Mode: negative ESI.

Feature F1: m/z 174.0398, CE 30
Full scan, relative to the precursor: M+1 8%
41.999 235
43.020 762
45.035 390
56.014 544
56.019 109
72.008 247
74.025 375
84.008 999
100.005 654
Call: Ion formula C6H8NO5-; adduct and structure open. Class: Carboxylic acids and derivatives. (p = 1.00). RT = 3.0 min.
Assigned peaks: 41.999: CNO- | 43.020: C2H3O- | 45.035: C2H5O- | 56.014: C2H2NO- | 72.008: C2H2NO2- | 74.025: C2H4NO2- | 84.008: C3H2NO2- (C3H6O3 lost) | 100.005: C3H2NO3- (C3H6O2 lost)

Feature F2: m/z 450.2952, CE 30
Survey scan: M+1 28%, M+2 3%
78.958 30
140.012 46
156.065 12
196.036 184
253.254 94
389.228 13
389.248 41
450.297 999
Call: Ion formula C22H45NO6P-; adduct and structure open. Class: Glycerophospholipids. (p = 1.00). RT = 3.0 min.
Assigned peaks: 78.958: O3P- | 140.012: C2H7NO4P- | 196.036: C5H11NO5P- | 253.254: C17H33O- | 389.248: C20H38O5P- (C2H7NO lost) | 450.297: C22H45NO6P- (precursor)

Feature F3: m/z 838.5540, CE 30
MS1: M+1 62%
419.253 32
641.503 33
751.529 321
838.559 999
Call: [M-H]- of PS 40:4, C46H82NO10P. (p = 0.97). RT = 3.0 min

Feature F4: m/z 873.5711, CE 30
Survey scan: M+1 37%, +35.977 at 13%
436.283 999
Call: Ion formula C42H87N2O12P2-; adduct and structure open. Class: Glycerophospholipids. This ion alone may not settle the call. (p = 0.98). RT = 3.0 min

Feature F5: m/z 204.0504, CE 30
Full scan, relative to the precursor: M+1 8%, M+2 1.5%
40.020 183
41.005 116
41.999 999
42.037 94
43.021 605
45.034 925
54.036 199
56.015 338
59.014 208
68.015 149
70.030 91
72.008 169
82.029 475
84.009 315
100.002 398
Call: Ion C7H10NO6-, likely [M-H]- of C7H11NO6; structure open. Class: Carboxylic acids and derivatives. (p = 0.98). RT = 3.1 min.
Assigned peaks: 40.020: C2H2N- | 41.005: C2HO- | 41.999: CNO- | 42.037: C2H4N- | 43.021: C2H3O- | 45.034: C2H5O- | 54.036: C3H4N- | 56.015: C2H2NO- | 59.014: C2H3O2- | 68.015: C3H2NO- | 70.030: C3H4NO- | 72.008: C2H2NO2- | 82.029: C4H4NO- | 84.009: C3H2NO2-
Possible structures for C7H11NO6 [M-H]- (probability): 2-[(2-ethoxy-2-oxoacetyl)amino]-3-hydroxypropanoic acid, CCOC(=O)C(=O)NC(CO)C(=O)O (0.40) | not listed (0.60)

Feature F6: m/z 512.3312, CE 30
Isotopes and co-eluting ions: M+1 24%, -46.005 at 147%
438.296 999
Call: Ion formula C24H51NO8P-; adduct and structure open. This ion alone may not settle the call. (p = 0.91). RT = 3.2 min.
Assigned peaks: 438.296: C21H45NO6P- (C3H6O2 lost)

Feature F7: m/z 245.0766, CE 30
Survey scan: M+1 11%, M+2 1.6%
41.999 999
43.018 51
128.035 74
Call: Ion C9H13N2O6-, likely [M-H]- of C9H14N2O6; structure open. Class: Carboxylic acids and derivatives. (p = 0.95). RT = 3.4 min.
Assigned peaks: 41.999: CNO- | 43.018: C2H3O- | 128.035: C5H6NO3-
Possible structures for C9H14N2O6 [M-H]- (probability): CCOC(=O)C(=O)NC(CCC(N)=O)C(=O)O (in silico) (0.19) | not listed (0.81)

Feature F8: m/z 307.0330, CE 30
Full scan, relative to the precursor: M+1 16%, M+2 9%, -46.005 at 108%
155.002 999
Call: Ion formula C7H15O11S-; adduct and structure open. Class: Organic sulfuric acids and derivatives. This ion alone may not settle the call. (p = 0.94). RT = 3.4 min.
Assigned peaks: 155.002: C3H7O5S-

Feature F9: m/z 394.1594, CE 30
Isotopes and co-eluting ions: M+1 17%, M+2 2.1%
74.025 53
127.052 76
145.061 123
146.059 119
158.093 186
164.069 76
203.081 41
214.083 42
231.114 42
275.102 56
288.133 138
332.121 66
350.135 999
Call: Ion C18H24N3O7-, likely [M-H]- of C18H25N3O7; structure open. (p = 0.97). RT = 3.5 min.
Assigned peaks: 74.025: C2H4NO2- | 127.052: C5H7N2O2- | 145.061: C5H9N2O3- | 158.093: C6H12N3O2- | 203.081: C11H11N2O2- | 214.083: C8H12N3O4- | 231.114: C13H15N2O2- | 275.102: C14H15N2O4- | 332.121: C16H18N3O5- (C2H6O2 lost) | 350.135: C16H20N3O6- (C2H4O lost)
Possible structures for C18H25N3O7 [M-H]- (probability): Glu-Phe-Thr, CC(O)C(NC(=O)C(Cc1ccccc1)NC(=O)C(N)CCC(=O)O)C(=O)O (0.20) | not listed (0.80)

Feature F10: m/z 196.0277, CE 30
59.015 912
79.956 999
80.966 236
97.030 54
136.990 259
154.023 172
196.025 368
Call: Ion C5H10NO5S-, likely [M-H]- of C5H11NO5S; structure open. Class: Organic sulfonic acids and derivatives. (p = 1.00). RT = 3.5 min.
Assigned peaks: 59.015: C2H3O2- | 80.966: HO3S- | 97.030: C5H5O2- (H5NO3S lost) | 136.990: C3H5O4S- (C2H5NO lost)
Possible structures for C5H11NO5S [M-H]- (probability): CC(=O)NC(CO)CS(=O)(=O)O (in silico) (0.06) | 3-[acetyl(hydroxy)amino]propane-1-sulfonic acid, CC(=O)N(O)CCCS(=O)(=O)O (0.05) | not listed (0.89)

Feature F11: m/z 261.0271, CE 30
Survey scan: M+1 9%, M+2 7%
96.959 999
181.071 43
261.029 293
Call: Ion C6H13O9S-, likely [M-H]- of C6H14O9S; structure open. Class: Organic sulfuric acids and derivatives. (p = 1.00). RT = 3.6 min.
Assigned peaks: 96.959: HO4S- | 181.071: C6H13O6- (SO3 lost) | 261.029: C6H13O9S- (precursor)
Possible structures for C6H14O9S [M-H]- (probability): O=S(=O)(O)OCC(O)C(O)C(O)C(O)CO (in silico) (0.11) | not listed (0.89)

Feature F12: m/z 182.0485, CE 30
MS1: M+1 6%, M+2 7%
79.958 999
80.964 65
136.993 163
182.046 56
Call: Ion C5H12NO4S-, likely [M-H]- of C5H13NO4S; structure open. Class: Organic sulfonic acids and derivatives. (p = 0.98). RT = 3.8 min.
Assigned peaks: 136.993: C3H5O4S- (C2H7N lost)
Possible structures for C5H13NO4S [M-H]- (probability): CN(C)C(O)CCS(=O)(=O)O (in silico) (0.14) | not listed (0.86)

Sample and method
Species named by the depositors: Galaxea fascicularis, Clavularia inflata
MS platform: ABI Sciex 6600 TripleTOF
Treatment: heat stress (33 °C)
Method: HILIC, negative mode
Time: 72 h
Material: whole coral holobiont
Sample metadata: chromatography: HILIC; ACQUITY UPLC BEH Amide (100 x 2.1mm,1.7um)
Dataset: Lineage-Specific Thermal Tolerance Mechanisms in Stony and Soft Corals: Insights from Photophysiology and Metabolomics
